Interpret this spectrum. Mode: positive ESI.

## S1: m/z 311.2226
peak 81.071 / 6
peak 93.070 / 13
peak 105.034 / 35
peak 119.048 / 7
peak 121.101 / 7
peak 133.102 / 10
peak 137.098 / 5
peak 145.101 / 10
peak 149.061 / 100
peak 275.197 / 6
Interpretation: Ion formula probably C18H31O4+. (p = 0.82). tR 5.5 min.
Assigned peaks: 81.071 = C6H9+; 93.070 = C7H9+; 105.034 = C7H5O+; 119.048 = C8H7O+; 121.101 = C9H13+; 133.102 = C10H13+; 137.098 = C9H13O+; 145.101 = C11H13+; 149.061 = C9H9O2+

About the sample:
Sample origin: Homo sapiens
Mass spectrometer: maXis
Preparation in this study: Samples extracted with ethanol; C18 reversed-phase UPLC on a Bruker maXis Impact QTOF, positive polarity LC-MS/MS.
Material: oral cavity swab
Method: C18 RP-UPLC maXis Impact positive mode
Clinical group: healthy late preterm infant
Repository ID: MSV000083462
